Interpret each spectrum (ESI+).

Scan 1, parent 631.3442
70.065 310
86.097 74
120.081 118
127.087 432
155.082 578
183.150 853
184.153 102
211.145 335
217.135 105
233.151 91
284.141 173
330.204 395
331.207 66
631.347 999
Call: C31H47N6O8+; most likely C31H46N6O8 as [M+H]+. No structure assigned. Estimated probability 0.99. Eluted at 305 s.
Peak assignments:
  631.347 precursor
  284.141 C18H20O3+•
  233.151 C11H17N6+
  155.082 C7H11N2O2+
  127.087 C6H11N2O+
  86.097 C5H12N+
  70.065 C4H8N+

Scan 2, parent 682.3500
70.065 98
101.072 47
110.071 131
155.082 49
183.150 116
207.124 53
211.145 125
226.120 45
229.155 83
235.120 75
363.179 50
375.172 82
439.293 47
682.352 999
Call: Formula C38H44FN7O4 ([M+H]+), rings plus double bonds: 20. No structure assigned. Eluted at 305 s.
Peak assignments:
  682.352 precursor
  363.179 C19H21N7O+•
  235.120 C8H16FN4O3+
  226.120 C7H17FN3O4+
  101.072 C4H9N2O+
  70.065 C4H8N+

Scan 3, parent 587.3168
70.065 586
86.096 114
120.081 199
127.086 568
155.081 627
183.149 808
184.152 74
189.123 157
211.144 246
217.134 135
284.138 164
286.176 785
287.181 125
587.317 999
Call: C29H43N6O7+; most likely C29H42N6O7 as [M+H]+. No structure assigned. Estimated probability 0.97. Eluted at 307 s.
Peak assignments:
  286.176 C13H24N3O4+
  284.138 C16H18N3O2+
  217.134 C13H17N2O+
  189.123 C8H17N2O3+
  155.081 C7H11N2O2+
  127.086 C6H11N2O+
  86.096 C5H12N+
  70.065 C4H8N+
Candidates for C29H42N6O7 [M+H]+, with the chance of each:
  CC(C)CC(NC(=O)C1CCCN1C(=O)C(Cc1ccccc1)NC(=O)C1CCCN1C(=O)CN)C(=O)NCC(=O)O (in silico) 0.18
  other 0.82

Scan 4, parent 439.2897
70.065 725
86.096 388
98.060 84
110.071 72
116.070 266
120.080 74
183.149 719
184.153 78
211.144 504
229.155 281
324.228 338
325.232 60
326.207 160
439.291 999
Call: C22H39N4O5+; most likely C22H38N4O5 as [M+H]+. No structure assigned. Likely class: Polypeptides. Estimated probability 0.95. Eluted at 308 s.
Peak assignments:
  439.291 precursor
  326.207 C16H28N3O4+
  324.228 C17H30N3O3+
  116.070 C5H10NO2+
  110.071 C5H8N3+
  98.060 C5H8NO+
  86.096 C5H12N+
  70.065 C4H8N+
Candidates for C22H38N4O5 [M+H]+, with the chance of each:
  CC(C)CC(N)C(=O)N1CCCC1C(=O)N1CCCC1C(=O)NC(CC(C)C)C(=O)O 0.04
  CCC(C)C(NC(=O)C1CCCN1C(=O)C1CCCN1C(=O)C(N)CC(C)C)C(=O)O (in silico) 0.04
  CCC(C)C(N)C(=O)N1CCCC1C(=O)N1CCCC1C(=O)NC(C(=O)O)C(C)CC (in silico) 0.03
  CCC(C)C(N)C(=O)N1CCCC1C(=O)N1CCCC1C(=O)NC(CC(C)C)C(=O)O (in silico) 0.03
  other 0.86

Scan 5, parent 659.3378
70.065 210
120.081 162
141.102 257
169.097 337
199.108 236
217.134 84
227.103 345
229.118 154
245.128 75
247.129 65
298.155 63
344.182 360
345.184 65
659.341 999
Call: C32H47N6O9+; most likely C32H46N6O9 as [M+H]+. No structure assigned. Estimated probability 0.98. Eluted at 309 s.
Peak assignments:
  659.341 precursor
  344.182 C15H26N3O6+
  298.155 C17H20N3O2+
  245.128 C14H17N2O2+
  229.118 C10H17N2O4+
  227.103 C10H15N2O4+
  217.134 C13H17N2O+
  199.108 C9H15N2O3+
  169.097 C8H13N2O2+
  141.102 C7H13N2O+
  70.065 C4H8N+
Candidates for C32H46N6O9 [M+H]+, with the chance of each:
  CC(N)C(=O)N1CCCC1C(=O)NC(Cc1ccccc1)C(=O)N1CCCC1C(=O)NC(CCC(=O)O)C(=O)NC(C(=O)O)C(C)C (in silico) 0.24
  other 0.76

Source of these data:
Species: Burkholderia
Instrument: impact
Strain: Burkholderia multivorans CF-2
Medium: LB
Time: 48 h
Extract: solid-phase extraction
Project: Burkholderia trimethoprim LB
Tags: Burkholderia, Trimethoprim
Accession: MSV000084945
